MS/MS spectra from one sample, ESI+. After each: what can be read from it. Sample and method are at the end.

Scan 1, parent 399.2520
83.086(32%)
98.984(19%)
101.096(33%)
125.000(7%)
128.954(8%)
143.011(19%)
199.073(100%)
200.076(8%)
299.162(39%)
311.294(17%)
[M+H]+ of C18H39O7P. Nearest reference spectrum Tri(butoxyethyl)phosphate, O(CCOCCCC)P(=O)(OCCOCCCC)OCCOCCCC; the fit is partial, so an isomer is as likely. Retention time: 10.8 min.
Fragment ions: 83.086 C6H11+; 98.984 H4O4P+; 101.096 C6H13O+; 125.000 C2H6O4P+; 143.011 C2H8O5P+; 199.073 C6H16O5P+; 299.162 C12H28O6P+ loss of C6H12O

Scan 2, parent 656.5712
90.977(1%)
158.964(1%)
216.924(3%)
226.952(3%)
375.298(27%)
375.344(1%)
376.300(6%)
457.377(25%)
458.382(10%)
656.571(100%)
Unassigned. Retention time: 10.8 min.

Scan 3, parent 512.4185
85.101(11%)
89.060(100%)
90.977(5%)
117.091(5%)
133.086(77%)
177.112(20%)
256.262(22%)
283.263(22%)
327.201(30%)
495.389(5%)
The ion is C26H58NO8+. Class: Organooxygen compounds. Retention time: 10.8 min.
Fragment ions: 85.101 C6H13+; 89.060 C4H9O2+; 117.091 C6H13O2+; 133.086 C6H13O3+; 177.112 C8H17O4+; 256.262 C16H34NO+; 327.201 C14H31O8+ loss of C12H27N; 495.389 C26H55O8+ loss of NH3

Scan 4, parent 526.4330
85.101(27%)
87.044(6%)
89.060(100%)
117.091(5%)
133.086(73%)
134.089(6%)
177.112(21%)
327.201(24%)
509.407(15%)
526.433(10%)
Likely formula C27H56O8 ([M+NH4]+, ion C27H60NO8+). Class: Organooxygen compounds. Retention time: 10.8 min.
Fragment ions: 85.101 C6H13+; 87.044 C4H7O2+; 117.091 C6H13O2+; 327.201 C14H31O8+ loss of C13H29N; 509.407 C27H57O8+ loss of NH3; 526.433 precursor
Possible structures for C27H56O8 [M+NH4]+ (probability): CCCCCCCCCCCCCOCCOCCOCCOCCOCCOCCOCCO: 19%; CCCCCCCCCCCC(C)OCCOCCOCCOCCOCCOCCOCCO (in silico): 10%; other: 71%

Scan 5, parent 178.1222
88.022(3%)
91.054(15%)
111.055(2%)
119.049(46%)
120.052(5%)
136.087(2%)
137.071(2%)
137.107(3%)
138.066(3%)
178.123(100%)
The ion is C11H16NO+. Retention time: 10.9 min.
Fragment ions: 91.054 C7H7+ loss of C4H9NO; 119.049 C8H7O+ loss of C3H9N; 178.123 precursor

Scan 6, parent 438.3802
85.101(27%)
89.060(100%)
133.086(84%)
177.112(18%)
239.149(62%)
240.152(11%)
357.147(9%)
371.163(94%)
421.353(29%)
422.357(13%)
Likely formula C23H48O6 ([M+NH4]+, ion C23H52NO6+). Class: Organooxygen compounds. Retention time: 10.9 min.
Fragment ions: 85.101 C6H13+; 239.149 C10H23O6+ loss of C13H29N; 421.353 C23H49O6+ loss of NH3
Possible structures for C23H48O6 [M+NH4]+ (probability): 2-[2-[2-[2-(2-tridecoxyethoxy)ethoxy]ethoxy]ethoxy]ethanol, CCCCCCCCCCCCCOCCOCCOCCOCCOCCO: 30%; other: 70%

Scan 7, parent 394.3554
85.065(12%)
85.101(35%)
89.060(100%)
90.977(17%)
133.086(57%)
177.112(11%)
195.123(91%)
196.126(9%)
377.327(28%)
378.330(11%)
Likely formula C21H44O5 ([M+NH4]+, ion C21H48NO5+). Retention time: 10.9 min.
Fragment ions: 85.065 C5H9O+; 85.101 C6H13+; 195.123 C8H19O5+ loss of C13H29N; 377.327 C21H45O5+ loss of NH3
Possible structures for C21H44O5 [M+NH4]+ (probability): 2-[2-[2-(2-tridecoxyethoxy)ethoxy]ethoxy]ethanol, CCCCCCCCCCCCCOCCOCCOCCOCCO: 13%; 2-[2-[2-(2-tridecan-7-yloxyethoxy)ethoxy]ethoxy]ethanol, CCCCCCC(CCCCCC)OCCOCCOCCOCCO: 6%; CCCCCCCCCCCC(C)OCCOCCOCCOCCO (in silico): 4%; other: 77%

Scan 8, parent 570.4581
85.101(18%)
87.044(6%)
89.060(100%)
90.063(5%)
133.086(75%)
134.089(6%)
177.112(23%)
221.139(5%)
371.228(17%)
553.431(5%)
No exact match. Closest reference: Polidocanol, CCCCCCCCCCCCOCCOCCOCCOCCOCCOCCOCCOCCOCCO ([M+NH4]+ 600.4681), shifted by -30.0106 (-CH2O). (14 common, 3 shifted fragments) That gives C29H60O9 ([M+NH4]+). The scaffold is a hypothesis. Retention time: 11.0 min.
Fragment ions: 85.101 C6H13+; 87.044 C4H7O2+; 89.060 C4H9O2+; 133.086 C6H13O3+; 177.112 C8H17O4+; 221.139 C10H21O5+; 371.228 C16H35O9+ loss of C13H29N; 553.431 C29H61O9+ loss of NH3

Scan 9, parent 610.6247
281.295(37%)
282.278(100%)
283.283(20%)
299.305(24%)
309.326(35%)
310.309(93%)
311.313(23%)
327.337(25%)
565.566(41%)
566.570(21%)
The ion is C38H80N3O2+. Another ion of the same compound would help confirm this. Retention time: 11.0 min.
Fragment ions: 281.295 C18H37N2+; 282.278 C18H36NO+; 299.305 C18H39N2O+; 309.326 C20H41N2+; 310.309 C20H40NO+; 327.337 C20H43N2O+; 565.566 C36H73N2O2+ loss of C2H7N

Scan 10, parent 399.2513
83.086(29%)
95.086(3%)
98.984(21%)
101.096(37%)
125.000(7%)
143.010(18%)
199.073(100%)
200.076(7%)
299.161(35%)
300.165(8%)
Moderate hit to Tri(butoxyethyl)phosphate, CCCCOCCOP(=O)(OCCOCCCC)OCCOCCCC; C18H39O7P as [M+H]+. The formula is firmer than the structure. Retention time: 11.0 min.
Fragment ions: 83.086 C6H11+; 98.984 H4O4P+; 101.096 C6H13O+; 125.000 C2H6O4P+; 143.010 C2H8O5P+; 199.073 C6H16O5P+; 299.161 C12H28O6P+ loss of C6H12O

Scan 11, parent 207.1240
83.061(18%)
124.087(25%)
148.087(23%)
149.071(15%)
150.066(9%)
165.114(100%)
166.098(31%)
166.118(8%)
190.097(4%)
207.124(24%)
The ion is C10H15N4O+. Retention time: 11.0 min.
Fragment ions: 83.061 C4H7N2+ loss of C6H8N2O; 124.087 C6H10N3+ loss of C4H5NO; 148.087 C8H10N3+ loss of C2H5NO; 149.071 C8H9N2O+ loss of C2H6N2; 150.066 C7H8N3O+ loss of C3H7N; 165.114 C8H13N4+ loss of C2H2O; 166.098 C8H12N3O+ loss of C2H3N; 190.097 C10H12N3O+ loss of NH3; 207.124 precursor

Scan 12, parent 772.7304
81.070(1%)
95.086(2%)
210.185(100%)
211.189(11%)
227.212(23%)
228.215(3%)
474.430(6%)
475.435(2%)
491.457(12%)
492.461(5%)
Unassigned. Retention time: 11.0 min.

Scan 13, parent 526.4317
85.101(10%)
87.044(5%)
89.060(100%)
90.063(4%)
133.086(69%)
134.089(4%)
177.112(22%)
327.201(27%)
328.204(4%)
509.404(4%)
Likely formula C27H56O8 ([M+NH4]+, ion C27H60NO8+). Retention time: 11.0 min.
Fragment ions: 85.101 C6H13+; 87.044 C4H7O2+; 327.201 C14H31O8+ loss of C13H29N; 509.404 C27H57O8+ loss of NH3
Possible structures for C27H56O8 [M+NH4]+ (probability): CCCCCCCCCCCCCOCCOCCOCCOCCOCCOCCOCCO: 19%; CCCCCCCCCCCC(C)OCCOCCOCCOCCOCCOCCOCCO (in silico): 10%; other: 71%

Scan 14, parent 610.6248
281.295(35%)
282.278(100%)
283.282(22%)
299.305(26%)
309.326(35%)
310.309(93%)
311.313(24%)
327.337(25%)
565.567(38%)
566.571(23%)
The ion is C38H80N3O2+. Another ion of the same compound would help confirm this. Retention time: 11.1 min.
Fragment ions: 281.295 C18H37N2+; 282.278 C18H36NO+; 299.305 C18H39N2O+; 309.326 C20H41N2+; 310.309 C20H40NO+; 327.337 C20H43N2O+; 565.567 C36H73N2O2+ loss of C2H7N

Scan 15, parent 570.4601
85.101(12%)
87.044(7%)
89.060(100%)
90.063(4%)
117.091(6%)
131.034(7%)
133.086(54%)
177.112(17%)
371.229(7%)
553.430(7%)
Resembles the [M+NH4]+ spectrum of Polidocanol (CCCCCCCCCCCCOCCOCCOCCOCCOCCOCCOCCOCCOCCO, m/z 600.4681); the precursor differs by -CH2O. 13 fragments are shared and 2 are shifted. Formula C29H60O9, [M+NH4]+. The formula is firmer than the structure. Retention time: 11.1 min.
Fragment ions: 85.101 C6H13+; 87.044 C4H7O2+; 89.060 C4H9O2+; 117.091 C6H13O2+; 133.086 C6H13O3+; 177.112 C8H17O4+; 371.229 C16H35O9+ loss of C13H29N; 553.430 C29H61O9+ loss of NH3

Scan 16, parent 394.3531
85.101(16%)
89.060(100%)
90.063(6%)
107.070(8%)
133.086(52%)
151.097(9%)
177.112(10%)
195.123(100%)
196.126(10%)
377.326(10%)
Likely formula C21H44O5 ([M+NH4]+, ion C21H48NO5+). Class: Organooxygen compounds. Retention time: 11.1 min.
Fragment ions: 85.101 C6H13+; 107.070 C4H11O3+; 151.097 C6H15O4+; 195.123 C8H19O5+ loss of C13H29N; 377.326 C21H45O5+ loss of NH3
Possible structures for C21H44O5 [M+NH4]+ (probability): 2-[2-[2-(2-tridecoxyethoxy)ethoxy]ethoxy]ethanol, CCCCCCCCCCCCCOCCOCCOCCOCCO: 13%; 2-[2-[2-(2-tridecan-7-yloxyethoxy)ethoxy]ethoxy]ethanol, CCCCCCC(CCCCCC)OCCOCCOCCOCCO: 6%; CCCCCCCCCCCC(C)OCCOCCOCCOCCO (in silico): 4%; other: 77%

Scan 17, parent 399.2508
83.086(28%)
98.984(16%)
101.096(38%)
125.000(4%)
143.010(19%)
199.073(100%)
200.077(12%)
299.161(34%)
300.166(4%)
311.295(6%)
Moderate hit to Tri(butoxyethyl)phosphate, O(CCOCCCC)P(=O)(OCCOCCCC)OCCOCCCC; C18H39O7P as [M+H]+. The formula is firmer than the structure. Retention time: 11.1 min.
Fragment ions: 83.086 C6H11+; 98.984 H4O4P+; 101.096 C6H13O+; 125.000 C2H6O4P+; 143.010 C2H8O5P+; 199.073 C6H16O5P+; 299.161 C12H28O6P+ loss of C6H12O

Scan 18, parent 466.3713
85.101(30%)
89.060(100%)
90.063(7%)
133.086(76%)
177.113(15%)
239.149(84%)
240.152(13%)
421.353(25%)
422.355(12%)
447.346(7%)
Likely formula C24H48O7 ([M+NH4]+, ion C24H52NO7+). Class: Carboxylic acids and derivatives. Retention time: 11.1 min.
Fragment ions: 85.101 C6H13+; 239.149 C10H23O6+; 421.353 C23H49O6+ loss of CH3NO

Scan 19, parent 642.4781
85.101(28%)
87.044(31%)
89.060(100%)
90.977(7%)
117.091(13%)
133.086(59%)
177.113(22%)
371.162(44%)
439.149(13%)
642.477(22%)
Likely formula C32H64O11 ([M+NH4]+, ion C32H68NO11+). Class: Carboxylic acids and derivatives. Retention time: 11.2 min.
Fragment ions: 85.101 C6H13+; 87.044 C4H7O2+; 89.060 C4H9O2+; 117.091 C6H13O2+; 133.086 C6H13O3+; 177.113 C8H17O4+; 642.477 precursor

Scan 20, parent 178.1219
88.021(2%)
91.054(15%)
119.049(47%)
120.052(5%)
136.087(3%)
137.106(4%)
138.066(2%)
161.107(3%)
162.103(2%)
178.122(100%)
The ion is C11H16NO+. Retention time: 11.2 min.
Fragment ions: 91.054 C7H7+ loss of C4H9NO; 119.049 C8H7O+ loss of C3H9N; 178.122 precursor

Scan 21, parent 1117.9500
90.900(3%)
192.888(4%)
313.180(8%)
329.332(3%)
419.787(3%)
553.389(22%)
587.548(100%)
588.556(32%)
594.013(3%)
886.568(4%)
Unknown. Retention time: 11.3 min.

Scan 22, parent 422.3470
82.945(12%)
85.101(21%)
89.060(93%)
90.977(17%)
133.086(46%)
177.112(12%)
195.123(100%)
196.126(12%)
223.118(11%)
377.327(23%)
Likely formula C22H44O6 ([M+NH4]+, ion C22H48NO6+). Class: Carboxylic acids and derivatives. Retention time: 11.3 min.
Fragment ions: 85.101 C6H13+; 195.123 C8H19O5+; 223.118 C9H19O6+ loss of C13H29N; 377.327 C21H45O5+ loss of CH3NO
Possible structures for C22H44O6 [M+NH4]+ (probability): CCCCCCCCCCCCCOCCOCCOCCOCCOC=O (in silico): 12%; other: 88%

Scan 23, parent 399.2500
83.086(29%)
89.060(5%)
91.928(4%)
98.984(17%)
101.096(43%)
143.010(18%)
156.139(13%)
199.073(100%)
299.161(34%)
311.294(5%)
C18H39O7P, seen as [M+H]+; assigned to Tri(butoxyethyl)phosphate, CCCCOCCOP(=O)(OCCOCCCC)OCCOCCCC. Class: Organic phosphoric acids and derivatives. Retention time: 11.3 min.
Fragment ions: 83.086 C6H11+; 89.060 C4H9O2+; 98.984 H4O4P+; 101.096 C6H13O+ from *CCOCCCC; 143.010 C2H8O5P+; 199.073 C6H16O5P+; 299.161 C12H28O6P+ from *OP(=O)(OCCOCCCC)OCCOCCCC
Possible structures for C18H39O7P [M+H]+ (probability): Tri(butoxyethyl)phosphate, CCCCOCCOP(=O)(OCCOCCCC)OCCOCCCC: 93%; other: 7%

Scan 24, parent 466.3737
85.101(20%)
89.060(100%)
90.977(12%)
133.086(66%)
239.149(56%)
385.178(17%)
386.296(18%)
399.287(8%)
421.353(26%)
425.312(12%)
Likely formula C24H48O7 ([M+NH4]+, ion C24H52NO7+). Class: Carboxylic acids and derivatives. Retention time: 11.3 min.
Fragment ions: 85.101 C6H13+; 239.149 C10H23O6+; 421.353 C23H49O6+ loss of CH3NO

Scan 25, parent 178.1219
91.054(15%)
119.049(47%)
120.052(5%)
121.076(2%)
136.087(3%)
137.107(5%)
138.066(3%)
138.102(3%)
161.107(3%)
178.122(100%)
The ion is C11H16NO+. Retention time: 11.3 min.
Fragment ions: 91.054 C7H7+ loss of C4H9NO; 119.049 C8H7O+ loss of C3H9N; 178.122 precursor

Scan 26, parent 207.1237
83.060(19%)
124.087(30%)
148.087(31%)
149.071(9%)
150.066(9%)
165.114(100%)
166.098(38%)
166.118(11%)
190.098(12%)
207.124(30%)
The ion is C10H15N4O+. Retention time: 11.4 min.
Fragment ions: 83.060 C4H7N2+ loss of C6H8N2O; 124.087 C6H10N3+ loss of C4H5NO; 148.087 C8H10N3+ loss of C2H5NO; 149.071 C8H9N2O+ loss of C2H6N2; 150.066 C7H8N3O+ loss of C3H7N; 165.114 C8H13N4+ loss of C2H2O; 166.098 C8H12N3O+ loss of C2H3N; 190.098 C10H12N3O+ loss of NH3; 207.124 precursor

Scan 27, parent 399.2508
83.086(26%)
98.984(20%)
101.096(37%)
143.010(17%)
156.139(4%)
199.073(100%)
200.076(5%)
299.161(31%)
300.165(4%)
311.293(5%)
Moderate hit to Tri(butoxyethyl)phosphate, C(CC)COCCOP(=O)(OCCOCCCC)OCCOCCCC; C18H39O7P as [M+H]+. The formula is firmer than the structure. Retention time: 11.4 min.
Fragment ions: 83.086 C6H11+; 98.984 H4O4P+; 101.096 C6H13O+; 143.010 C2H8O5P+; 199.073 C6H16O5P+; 299.161 C12H28O6P+ loss of C6H12O

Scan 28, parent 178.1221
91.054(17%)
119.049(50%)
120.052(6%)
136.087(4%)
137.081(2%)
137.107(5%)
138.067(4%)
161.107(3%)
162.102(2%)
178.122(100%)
The ion is C11H16NO+. Retention time: 11.5 min.
Fragment ions: 91.054 C7H7+ loss of C4H9NO; 119.049 C8H7O+ loss of C3H9N; 178.122 precursor

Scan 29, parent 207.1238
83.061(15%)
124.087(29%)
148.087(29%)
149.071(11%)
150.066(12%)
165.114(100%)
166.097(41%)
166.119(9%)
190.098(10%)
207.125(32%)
The ion is C10H15N4O+. Retention time: 11.5 min.
Fragment ions: 83.061 C4H7N2+ loss of C6H8N2O; 124.087 C6H10N3+ loss of C4H5NO; 148.087 C8H10N3+ loss of C2H5NO; 149.071 C8H9N2O+ loss of C2H6N2; 150.066 C7H8N3O+ loss of C3H7N; 165.114 C8H13N4+ loss of C2H2O; 166.097 C8H12N3O+ loss of C2H3N; 190.098 C10H12N3O+ loss of NH3; 207.125 precursor

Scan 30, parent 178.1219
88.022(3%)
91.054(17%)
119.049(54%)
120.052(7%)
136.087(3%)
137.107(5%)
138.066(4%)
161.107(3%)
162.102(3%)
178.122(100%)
The ion is C11H16NO+. Retention time: 11.6 min.
Fragment ions: 91.054 C7H7+ loss of C4H9NO; 119.049 C8H7O+ loss of C3H9N; 178.122 precursor

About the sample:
MS platform: Q Exactive
Study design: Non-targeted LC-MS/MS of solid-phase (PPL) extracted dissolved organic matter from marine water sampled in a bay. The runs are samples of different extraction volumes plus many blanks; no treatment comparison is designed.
Run type: blank
Method: positive mode
Dataset: Marine DOM Hawaii K-Bay Survey
